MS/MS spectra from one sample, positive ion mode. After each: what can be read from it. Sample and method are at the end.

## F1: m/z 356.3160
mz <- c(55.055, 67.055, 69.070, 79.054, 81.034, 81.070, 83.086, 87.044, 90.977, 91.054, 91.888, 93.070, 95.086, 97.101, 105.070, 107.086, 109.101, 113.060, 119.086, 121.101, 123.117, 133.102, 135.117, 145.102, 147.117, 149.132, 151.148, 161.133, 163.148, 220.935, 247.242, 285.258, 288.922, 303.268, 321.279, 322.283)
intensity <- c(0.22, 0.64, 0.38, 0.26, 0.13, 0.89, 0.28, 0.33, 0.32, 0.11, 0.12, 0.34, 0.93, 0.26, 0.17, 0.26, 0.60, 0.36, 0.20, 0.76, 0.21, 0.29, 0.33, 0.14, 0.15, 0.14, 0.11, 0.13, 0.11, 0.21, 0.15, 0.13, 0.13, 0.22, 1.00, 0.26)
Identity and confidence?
C21H42NO3+; most likely C21H38O3 as [M+NH4]+. No structure assigned. (p = 0.96). tR 6.2 min.
Chance of each structure for C21H38O3 [M+NH4]+: 1,2-dihydroxyhenicosa-12,15-dien-4-one, CCCCCC=CCC=CCCCCCCCC(=O)CC(O)CO 0.10; 18-oxononadec-11-en-7-yl acetate, CCCCCCC(CCCC=CCCCCCC(C)=O)OC(C)=O 0.04; something else 0.86
Peak assignments: 55.055 = C4H7+; 67.055 = C5H7+; 69.070 = C5H9+; 79.054 = C6H7+; 81.034 = C5H5O+; 81.070 = C6H9+; 83.086 = C6H11+; 87.044 = C4H7O2+; 91.054 = C7H7+; 93.070 = C7H9+; 95.086 = C7H11+; 97.101 = C7H13+; 105.070 = C8H9+; 107.086 = C8H11+; 109.101 = C8H13+; 113.060 = C6H9O2+; 119.086 = C9H11+; 121.101 = C9H13+; 123.117 = C9H15+; 133.102 = C10H13+; 135.117 = C10H15+; 145.102 = C11H13+; 147.117 = C11H15+; 149.132 = C11H17+; 151.148 = C11H19+; 161.133 = C12H17+; 163.148 = C12H19+; 247.242 = C18H31+; 285.258 = C21H33+; 303.268 = C21H35O+; 321.279 = C21H37O2+

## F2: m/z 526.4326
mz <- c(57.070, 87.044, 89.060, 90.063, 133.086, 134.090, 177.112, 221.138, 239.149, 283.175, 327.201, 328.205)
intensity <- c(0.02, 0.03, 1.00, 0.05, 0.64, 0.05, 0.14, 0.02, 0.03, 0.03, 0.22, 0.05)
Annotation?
C27H60NO8+; most likely C27H56O8 as [M+NH4]+. No structure assigned. Likely class: Organooxygen compounds. (p = 0.98). tR 6.2 min.
Chance of each structure for C27H56O8 [M+NH4]+: CCCCCCCCCCCCCOCCOCCOCCOCCOCCOCCOCCO 0.19; CCCCCCCCCCCC(C)OCCOCCOCCOCCOCCOCCOCCO (in silico) 0.10; something else 0.71
Peak assignments: 327.201 = C14H31O8+

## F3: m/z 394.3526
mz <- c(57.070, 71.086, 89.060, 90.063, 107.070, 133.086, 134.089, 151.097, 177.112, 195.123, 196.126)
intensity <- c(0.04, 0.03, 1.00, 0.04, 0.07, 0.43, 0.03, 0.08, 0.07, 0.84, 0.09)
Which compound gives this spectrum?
C21H48NO5+; most likely C21H44O5 as [M+NH4]+. No structure assigned. (p = 0.98). tR 6.3 min.
Chance of each structure for C21H44O5 [M+NH4]+: 2-[2-[2-(2-tridecoxyethoxy)ethoxy]ethoxy]ethanol, CCCCCCCCCCCCCOCCOCCOCCOCCO 0.13; 2-[2-[2-(2-tridecan-7-yloxyethoxy)ethoxy]ethoxy]ethanol, CCCCCCC(CCCCCC)OCCOCCOCCOCCO 0.06; CCCCCCCCCCCC(C)OCCOCCOCCOCCO (in silico) 0.04; something else 0.77
Peak assignments: 107.070 = C4H11O3+; 151.097 = C6H15O4+; 195.123 = C8H19O5+

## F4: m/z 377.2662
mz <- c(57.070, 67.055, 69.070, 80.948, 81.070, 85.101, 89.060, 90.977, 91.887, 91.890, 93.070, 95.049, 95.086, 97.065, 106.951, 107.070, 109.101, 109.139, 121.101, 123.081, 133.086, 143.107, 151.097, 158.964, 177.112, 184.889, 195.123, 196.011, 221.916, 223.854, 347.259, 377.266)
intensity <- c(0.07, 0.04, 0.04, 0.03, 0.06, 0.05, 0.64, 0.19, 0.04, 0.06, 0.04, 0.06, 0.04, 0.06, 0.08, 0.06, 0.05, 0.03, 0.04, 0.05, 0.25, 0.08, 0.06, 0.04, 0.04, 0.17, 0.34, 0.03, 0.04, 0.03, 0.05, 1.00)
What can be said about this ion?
The ion is C21H38NaO4+. This ion alone may not settle the call. (p = 0.94). tR 6.3 min.
Peak assignments: 57.070 = C4H9+; 67.055 = C5H7+; 69.070 = C5H9+; 81.070 = C6H9+; 85.101 = C6H13+; 93.070 = C7H9+; 95.049 = C6H7O+; 95.086 = C7H11+; 97.065 = C6H9O+; 107.070 = C4H11O3+; 109.101 = C8H13+; 121.101 = C9H13+; 123.081 = C8H11O+; 143.107 = C8H15O2+; 151.097 = C6H15O4+; 377.266 = C21H38NaO4+ precursor

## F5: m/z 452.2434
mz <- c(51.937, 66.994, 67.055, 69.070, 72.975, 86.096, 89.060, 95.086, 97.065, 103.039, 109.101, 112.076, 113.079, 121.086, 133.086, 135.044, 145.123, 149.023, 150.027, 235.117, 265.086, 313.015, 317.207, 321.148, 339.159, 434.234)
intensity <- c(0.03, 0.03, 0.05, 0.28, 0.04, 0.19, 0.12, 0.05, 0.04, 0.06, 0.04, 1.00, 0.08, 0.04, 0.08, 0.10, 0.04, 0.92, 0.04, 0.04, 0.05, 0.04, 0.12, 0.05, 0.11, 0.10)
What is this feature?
Level 4: C27H34NO5+. tR 6.3 min.
Peak assignments: 67.055 = C5H7+; 69.070 = C5H9+; 86.096 = C5H12N+; 95.086 = C7H11+; 97.065 = C6H9O+; 103.039 = C4H7O3+; 112.076 = C6H10NO+; 121.086 = C5H13O3+; 135.044 = C8H7O2+; 149.023 = C8H5O3+; 265.086 = C17H13O3+; 321.148 = C21H21O3+; 339.159 = C21H23O4+; 434.234 = C27H32NO4+

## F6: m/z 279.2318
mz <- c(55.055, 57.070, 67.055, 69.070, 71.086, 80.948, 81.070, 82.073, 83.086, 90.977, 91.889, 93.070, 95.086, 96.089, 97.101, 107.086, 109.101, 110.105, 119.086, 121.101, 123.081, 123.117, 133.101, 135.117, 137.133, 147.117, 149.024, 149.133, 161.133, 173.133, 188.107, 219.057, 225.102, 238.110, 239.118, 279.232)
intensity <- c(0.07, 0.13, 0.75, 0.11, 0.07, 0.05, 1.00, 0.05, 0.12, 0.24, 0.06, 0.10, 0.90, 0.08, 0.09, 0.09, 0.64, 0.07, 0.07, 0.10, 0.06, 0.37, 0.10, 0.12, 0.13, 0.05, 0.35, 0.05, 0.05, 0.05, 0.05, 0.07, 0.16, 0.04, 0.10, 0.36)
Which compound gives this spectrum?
The ion is C18H31O2+. Likely class: Fatty Acyls. May be an in-source fragment. (p = 1.00). tR 6.3 min.
Peak assignments: 55.055 = C4H7+; 57.070 = C4H9+; 67.055 = C5H7+; 69.070 = C5H9+; 71.086 = C5H11+; 81.070 = C6H9+; 83.086 = C6H11+; 93.070 = C7H9+; 95.086 = C7H11+; 97.101 = C7H13+; 107.086 = C8H11+; 109.101 = C8H13+; 119.086 = C9H11+; 121.101 = C9H13+; 123.081 = C8H11O+; 123.117 = C9H15+; 133.101 = C10H13+; 135.117 = C10H15+; 137.133 = C10H17+; 147.117 = C11H15+; 149.133 = C11H17+; 161.133 = C12H17+; 279.232 = C18H31O2+ precursor

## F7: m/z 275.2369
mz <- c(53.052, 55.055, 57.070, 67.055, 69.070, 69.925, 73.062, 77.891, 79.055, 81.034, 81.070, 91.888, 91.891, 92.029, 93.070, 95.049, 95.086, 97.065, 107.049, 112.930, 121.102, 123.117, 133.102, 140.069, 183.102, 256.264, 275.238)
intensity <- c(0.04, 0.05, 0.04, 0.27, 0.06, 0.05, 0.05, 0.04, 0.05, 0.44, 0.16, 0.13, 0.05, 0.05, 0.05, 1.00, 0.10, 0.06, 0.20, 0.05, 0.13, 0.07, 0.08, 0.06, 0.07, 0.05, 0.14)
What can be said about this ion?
The ion is C19H31O+. (p = 0.99). tR 6.4 min.
Peak assignments: 55.055 = C4H7+; 57.070 = C4H9+; 67.055 = C5H7+; 69.070 = C5H9+; 79.055 = C6H7+; 81.034 = C5H5O+; 81.070 = C6H9+; 93.070 = C7H9+; 95.049 = C6H7O+; 95.086 = C7H11+; 97.065 = C6H9O+; 107.049 = C7H7O+; 121.102 = C9H13+; 123.117 = C9H15+; 133.102 = C10H13+; 275.238 = C19H31O+ precursor

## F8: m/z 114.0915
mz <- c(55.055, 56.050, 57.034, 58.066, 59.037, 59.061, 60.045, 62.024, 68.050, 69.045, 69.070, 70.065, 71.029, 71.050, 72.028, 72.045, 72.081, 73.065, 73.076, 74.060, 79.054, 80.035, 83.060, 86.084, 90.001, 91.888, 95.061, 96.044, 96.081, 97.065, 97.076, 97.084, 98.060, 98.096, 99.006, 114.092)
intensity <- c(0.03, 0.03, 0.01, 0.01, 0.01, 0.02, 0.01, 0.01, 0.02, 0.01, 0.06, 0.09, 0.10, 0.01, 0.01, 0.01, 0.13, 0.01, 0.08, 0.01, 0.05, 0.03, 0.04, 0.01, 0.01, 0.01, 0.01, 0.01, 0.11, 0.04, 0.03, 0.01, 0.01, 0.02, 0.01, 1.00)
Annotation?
The ion is C6H12NO+. (p = 1.00). tR 6.4 min.
Peak assignments: 55.055 = C4H7+; 56.050 = C3H6N+; 57.034 = C3H5O+; 58.066 = C3H8N+; 60.045 = C2H6NO+; 68.050 = C4H6N+; 69.070 = C5H9+; 70.065 = C4H8N+; 71.050 = C4H7O+; 72.045 = C3H6NO+; 72.081 = C4H10N+; 73.065 = C4H9O+; 74.060 = C3H8NO+; 79.054 = C6H7+; 96.081 = C6H10N+; 97.065 = C6H9O+; 98.060 = C5H8NO+; 114.092 = C6H12NO+ precursor

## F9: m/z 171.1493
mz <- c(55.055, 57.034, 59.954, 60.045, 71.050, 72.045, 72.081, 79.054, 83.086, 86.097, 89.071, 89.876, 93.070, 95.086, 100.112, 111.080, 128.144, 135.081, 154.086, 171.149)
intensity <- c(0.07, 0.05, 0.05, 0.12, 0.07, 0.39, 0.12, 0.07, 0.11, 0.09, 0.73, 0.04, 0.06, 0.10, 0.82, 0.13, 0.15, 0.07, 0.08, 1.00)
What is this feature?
C9H19N2O+; most likely C9H18N2O as [M+H]+. No structure assigned. (p = 0.91). tR 6.4 min.
Chance of each structure for C9H18N2O [M+H]+: 3-amino-N-cyclohexylpropanamide, NCCC(=O)NC1CCCCC1 0.04; 1-Cyclohexyl-3-ethylurea, CCNC(=O)NC1CCCCC1 0.04; 2-amino-N-cyclohexylpropanamide, CC(N)C(=O)NC1CCCCC1 0.03; something else 0.89
Peak assignments: 55.055 = C4H7+; 57.034 = C3H5O+; 60.045 = C2H6NO+; 71.050 = C4H7O+; 72.045 = C3H6NO+; 72.081 = C4H10N+; 79.054 = C6H7+; 83.086 = C6H11+; 86.097 = C5H12N+; 89.071 = C3H9N2O+; 93.070 = C7H9+; 95.086 = C7H11+; 100.112 = C6H14N+; 111.080 = C7H11O+; 128.144 = C8H18N+; 171.149 = C9H19N2O+ precursor

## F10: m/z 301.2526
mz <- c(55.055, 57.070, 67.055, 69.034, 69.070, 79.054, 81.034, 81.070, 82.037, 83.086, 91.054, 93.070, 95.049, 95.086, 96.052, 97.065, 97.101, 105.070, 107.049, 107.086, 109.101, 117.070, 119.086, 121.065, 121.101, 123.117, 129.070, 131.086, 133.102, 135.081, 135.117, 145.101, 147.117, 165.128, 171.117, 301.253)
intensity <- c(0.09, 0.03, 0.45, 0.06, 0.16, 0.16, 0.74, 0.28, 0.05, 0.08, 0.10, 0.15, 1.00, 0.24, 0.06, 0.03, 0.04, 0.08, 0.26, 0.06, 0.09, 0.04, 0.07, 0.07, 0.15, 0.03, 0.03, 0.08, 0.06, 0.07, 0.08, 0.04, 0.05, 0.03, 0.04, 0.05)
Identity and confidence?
The ion is C21H33O+. (p = 0.99). tR 6.5 min.
Peak assignments: 55.055 = C4H7+; 67.055 = C5H7+; 69.034 = C4H5O+; 69.070 = C5H9+; 79.054 = C6H7+; 81.034 = C5H5O+; 81.070 = C6H9+; 83.086 = C6H11+; 91.054 = C7H7+; 93.070 = C7H9+; 95.049 = C6H7O+; 95.086 = C7H11+; 105.070 = C8H9+; 107.049 = C7H7O+; 107.086 = C8H11+; 109.101 = C8H13+; 117.070 = C9H9+; 119.086 = C9H11+; 121.065 = C8H9O+; 121.101 = C9H13+; 131.086 = C10H11+; 133.102 = C10H13+; 135.081 = C9H11O+; 135.117 = C10H15+; 147.117 = C11H15+; 301.253 = C21H33O+ precursor

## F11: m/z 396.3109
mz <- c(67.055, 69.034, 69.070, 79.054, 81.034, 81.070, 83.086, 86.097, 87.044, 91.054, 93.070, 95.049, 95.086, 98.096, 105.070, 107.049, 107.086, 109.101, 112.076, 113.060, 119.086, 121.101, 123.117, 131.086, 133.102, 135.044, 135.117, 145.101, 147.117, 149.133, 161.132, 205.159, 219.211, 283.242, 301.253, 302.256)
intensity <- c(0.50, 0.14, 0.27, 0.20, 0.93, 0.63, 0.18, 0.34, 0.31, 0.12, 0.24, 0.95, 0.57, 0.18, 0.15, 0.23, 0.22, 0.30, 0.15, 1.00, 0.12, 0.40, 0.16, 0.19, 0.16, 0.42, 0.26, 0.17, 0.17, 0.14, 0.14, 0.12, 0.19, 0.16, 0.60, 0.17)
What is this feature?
The ion is C23H42NO4+. (p = 0.99). tR 6.5 min.
Peak assignments: 67.055 = C5H7+; 69.034 = C4H5O+; 69.070 = C5H9+; 79.054 = C6H7+; 81.034 = C5H5O+; 81.070 = C6H9+; 83.086 = C6H11+; 87.044 = C4H7O2+; 91.054 = C7H7+; 93.070 = C7H9+; 95.049 = C6H7O+; 95.086 = C7H11+; 105.070 = C8H9+; 107.049 = C7H7O+; 107.086 = C8H11+; 109.101 = C8H13+; 113.060 = C6H9O2+; 119.086 = C9H11+; 121.101 = C9H13+; 123.117 = C9H15+; 131.086 = C10H11+; 133.102 = C10H13+; 135.044 = C8H7O2+; 135.117 = C10H15+; 145.101 = C11H13+; 147.117 = C11H15+; 149.133 = C11H17+; 161.132 = C12H17+; 205.159 = C14H21O+; 219.211 = C16H27+; 283.242 = C21H31+; 301.253 = C21H33O+

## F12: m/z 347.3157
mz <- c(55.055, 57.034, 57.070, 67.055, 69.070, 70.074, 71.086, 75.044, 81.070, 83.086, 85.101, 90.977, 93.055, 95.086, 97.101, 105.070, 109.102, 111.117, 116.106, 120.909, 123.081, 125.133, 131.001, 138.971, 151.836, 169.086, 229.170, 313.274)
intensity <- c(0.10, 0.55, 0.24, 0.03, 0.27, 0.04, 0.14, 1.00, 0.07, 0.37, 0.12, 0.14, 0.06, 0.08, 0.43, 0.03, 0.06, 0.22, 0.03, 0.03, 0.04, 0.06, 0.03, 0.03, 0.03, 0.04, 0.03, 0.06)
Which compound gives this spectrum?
C20H43O4+; most likely C20H42O4 as [M+H]+. No structure assigned. (p = 0.98). tR 6.6 min.
Chance of each structure for C20H42O4 [M+H]+: 3-(2-hydroxyheptadecoxy)propane-1,2-diol, CCCCCCCCCCCCCCCC(O)COCC(O)CO 0.05; 1-O-(2R-methoxy-hexadecyl)-glycerol, CCCCCCCCCCCCCCC(COCC(O)CO)OC 0.05; something else 0.90
Peak assignments: 55.055 = C4H7+; 57.034 = C3H5O+; 57.070 = C4H9+; 69.070 = C5H9+; 71.086 = C5H11+; 75.044 = C3H7O2+; 81.070 = C6H9+; 83.086 = C6H11+; 85.101 = C6H13+; 93.055 = C3H9O3+; 95.086 = C7H11+; 97.101 = C7H13+; 109.102 = C8H13+; 111.117 = C8H15+; 123.081 = C8H11O+; 125.133 = C9H17+; 313.274 = C19H37O3+

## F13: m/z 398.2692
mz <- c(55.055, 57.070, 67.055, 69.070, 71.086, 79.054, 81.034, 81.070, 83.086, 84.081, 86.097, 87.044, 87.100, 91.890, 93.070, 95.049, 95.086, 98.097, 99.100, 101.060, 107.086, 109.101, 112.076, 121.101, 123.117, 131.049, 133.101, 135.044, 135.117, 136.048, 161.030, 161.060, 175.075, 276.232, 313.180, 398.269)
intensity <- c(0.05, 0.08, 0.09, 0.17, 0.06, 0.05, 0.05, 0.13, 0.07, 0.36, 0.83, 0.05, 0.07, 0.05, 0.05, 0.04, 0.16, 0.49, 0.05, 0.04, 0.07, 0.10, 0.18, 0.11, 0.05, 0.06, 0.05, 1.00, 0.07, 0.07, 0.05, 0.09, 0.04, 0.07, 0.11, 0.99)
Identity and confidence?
C25H36NO3+; most likely C25H35NO3 as [M+H]+. No structure assigned. Likely class: Benzodioxoles. (p = 0.96). tR 6.6 min.
Chance of each structure for C25H35NO3 [M+H]+: O=C(C=CCCCCCCCCC=Cc1ccc2c(c1)OCO2)N1CCCCC1 0.48; something else 0.52
Peak assignments: 55.055 = C4H7+; 57.070 = C4H9+; 67.055 = C5H7+; 69.070 = C5H9+; 71.086 = C5H11+; 79.054 = C6H7+; 81.034 = C5H5O+; 81.070 = C6H9+; 83.086 = C6H11+; 84.081 = C5H10N+; 86.097 = C5H12N+; 87.044 = C4H7O2+; 93.070 = C7H9+; 95.049 = C6H7O+; 95.086 = C7H11+; 98.097 = C6H12N+; 101.060 = C5H9O2+; 107.086 = C8H11+; 109.101 = C8H13+; 112.076 = C6H10NO+; 121.101 = C9H13+; 123.117 = C9H15+; 131.049 = C9H7O+; 133.101 = C10H13+; 135.044 = C8H7O2+; 135.117 = C10H15+; 161.060 = C10H9O2+; 175.075 = C11H11O2+; 276.232 = C18H30NO+; 313.180 = C20H25O3+; 398.269 = C25H36NO3+ precursor

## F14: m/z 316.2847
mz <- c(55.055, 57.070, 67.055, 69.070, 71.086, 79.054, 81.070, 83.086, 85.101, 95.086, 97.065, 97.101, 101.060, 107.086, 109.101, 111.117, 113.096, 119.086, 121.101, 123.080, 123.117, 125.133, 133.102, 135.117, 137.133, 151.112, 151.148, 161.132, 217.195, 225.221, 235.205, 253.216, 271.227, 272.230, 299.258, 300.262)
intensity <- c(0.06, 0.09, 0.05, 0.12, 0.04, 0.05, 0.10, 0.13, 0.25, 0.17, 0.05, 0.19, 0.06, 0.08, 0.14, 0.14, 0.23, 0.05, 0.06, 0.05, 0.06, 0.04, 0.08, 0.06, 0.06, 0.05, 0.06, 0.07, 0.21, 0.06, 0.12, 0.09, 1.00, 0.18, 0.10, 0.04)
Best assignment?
The ion is C18H38NO3+. (p = 1.00). tR 6.6 min.
Peak assignments: 55.055 = C4H7+; 57.070 = C4H9+; 67.055 = C5H7+; 69.070 = C5H9+; 71.086 = C5H11+; 79.054 = C6H7+; 81.070 = C6H9+; 83.086 = C6H11+; 85.101 = C6H13+; 95.086 = C7H11+; 97.065 = C6H9O+; 97.101 = C7H13+; 101.060 = C5H9O2+; 107.086 = C8H11+; 109.101 = C8H13+; 111.117 = C8H15+; 113.096 = C7H13O+; 119.086 = C9H11+; 121.101 = C9H13+; 123.080 = C8H11O+; 123.117 = C9H15+; 125.133 = C9H17+; 133.102 = C10H13+; 135.117 = C10H15+; 137.133 = C10H17+; 151.112 = C10H15O+; 151.148 = C11H19+; 161.132 = C12H17+; 217.195 = C16H25+; 225.221 = C15H29O+; 235.205 = C16H27O+; 253.216 = C16H29O2+; 271.227 = C16H31O3+; 299.258 = C18H35O3+

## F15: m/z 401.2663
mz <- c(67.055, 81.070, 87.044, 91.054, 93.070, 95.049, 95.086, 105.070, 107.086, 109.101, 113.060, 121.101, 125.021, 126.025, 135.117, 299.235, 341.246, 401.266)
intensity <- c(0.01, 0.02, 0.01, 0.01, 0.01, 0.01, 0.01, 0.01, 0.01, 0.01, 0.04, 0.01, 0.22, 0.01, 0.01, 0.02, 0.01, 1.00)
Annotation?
C23H38NaO4+; most likely C23H38O4 as [M+Na]+. No structure assigned. (p = 0.96). tR 6.6 min.
Chance of each structure for C23H38O4 [M+Na]+: Persenone A, CCCCCC=CCC=CCCCCCC=CC(=O)CC(O)COC(C)=O 0.11; CCC=CC=CC=CCCCCCCCCC1(C)CC(C)(CC(=O)O)OO1 0.08; something else 0.81
Peak assignments: 67.055 = C5H7+; 81.070 = C6H9+; 87.044 = C4H7O2+; 93.070 = C7H9+; 95.086 = C7H11+; 113.060 = C6H9O2+; 125.021 = C4H6NaO3+; 299.235 = C19H32NaO+; 401.266 = C23H38NaO4+ precursor

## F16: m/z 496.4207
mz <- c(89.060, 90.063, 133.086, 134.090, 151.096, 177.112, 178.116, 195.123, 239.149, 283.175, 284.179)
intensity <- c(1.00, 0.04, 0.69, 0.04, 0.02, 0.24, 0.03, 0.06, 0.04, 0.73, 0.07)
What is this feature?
C26H58NO7+; most likely C26H54O7 as [M+NH4]+. No structure assigned. Likely class: Organooxygen compounds. (p = 0.91). tR 6.6 min.
Chance of each structure for C26H54O7 [M+NH4]+: 3,6,9,12,15,18-Hexaoxadotriacontan-1-ol, CCCCCCCCCCCCCCOCCOCCOCCOCCOCCOCCO 0.30; CCCCCCCCCCCCC(C)OCCOCCOCCOCCOCCOCCO (in silico) 0.07; something else 0.63
Peak assignments: 195.123 = C8H19O5+; 283.175 = C12H27O7+

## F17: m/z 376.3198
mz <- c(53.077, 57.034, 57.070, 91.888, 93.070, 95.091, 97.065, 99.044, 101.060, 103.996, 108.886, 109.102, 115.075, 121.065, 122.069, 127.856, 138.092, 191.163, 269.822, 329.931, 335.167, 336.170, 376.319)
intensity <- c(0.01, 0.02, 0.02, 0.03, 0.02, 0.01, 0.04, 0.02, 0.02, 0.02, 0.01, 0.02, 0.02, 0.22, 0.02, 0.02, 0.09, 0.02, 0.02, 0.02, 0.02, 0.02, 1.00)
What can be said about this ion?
C24H41NO2, [M+H]+: CCCCCCCCCCCCCCCC(=O)NCCc1ccc(O)cc1 or an isomer (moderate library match). Chain, branch and double-bond positions are not determined. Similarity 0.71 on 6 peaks. tR 6.7 min.
Peak assignments: 57.070 = C4H9+; 121.065 = C8H9O+; 138.092 = C8H12NO+; 376.319 = C24H42NO2+ precursor

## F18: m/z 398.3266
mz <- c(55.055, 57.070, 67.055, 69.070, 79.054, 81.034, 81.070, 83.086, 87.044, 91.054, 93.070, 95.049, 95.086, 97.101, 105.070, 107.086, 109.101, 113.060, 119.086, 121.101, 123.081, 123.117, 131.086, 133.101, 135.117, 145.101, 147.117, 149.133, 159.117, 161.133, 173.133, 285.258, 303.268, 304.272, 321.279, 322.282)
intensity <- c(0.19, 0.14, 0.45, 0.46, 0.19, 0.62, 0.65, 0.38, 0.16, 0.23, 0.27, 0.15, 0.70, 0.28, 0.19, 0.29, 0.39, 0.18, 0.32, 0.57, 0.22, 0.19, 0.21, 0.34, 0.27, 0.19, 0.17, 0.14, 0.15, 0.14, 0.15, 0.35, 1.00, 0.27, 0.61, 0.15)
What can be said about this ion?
C23H44NO4+; most likely C23H40O4 as [M+NH4]+. No structure assigned. (p = 0.99). tR 6.7 min.
Chance of each structure for C23H40O4 [M+NH4]+: Persin, CCCCCC=CCC=CCCCCCCCC(=O)CC(O)COC(C)=O 0.20; something else 0.80
Peak assignments: 55.055 = C4H7+; 57.070 = C4H9+; 67.055 = C5H7+; 69.070 = C5H9+; 79.054 = C6H7+; 81.034 = C5H5O+; 81.070 = C6H9+; 83.086 = C6H11+; 87.044 = C4H7O2+; 91.054 = C7H7+; 93.070 = C7H9+; 95.049 = C6H7O+; 95.086 = C7H11+; 97.101 = C7H13+; 105.070 = C8H9+; 107.086 = C8H11+; 109.101 = C8H13+; 113.060 = C6H9O2+; 119.086 = C9H11+; 121.101 = C9H13+; 123.081 = C8H11O+; 123.117 = C9H15+; 131.086 = C10H11+; 133.101 = C10H13+; 135.117 = C10H15+; 145.101 = C11H13+; 147.117 = C11H15+; 149.133 = C11H17+; 159.117 = C12H15+; 161.133 = C12H17+; 173.133 = C13H17+; 285.258 = C21H33+; 303.268 = C21H35O+; 321.279 = C21H37O2+

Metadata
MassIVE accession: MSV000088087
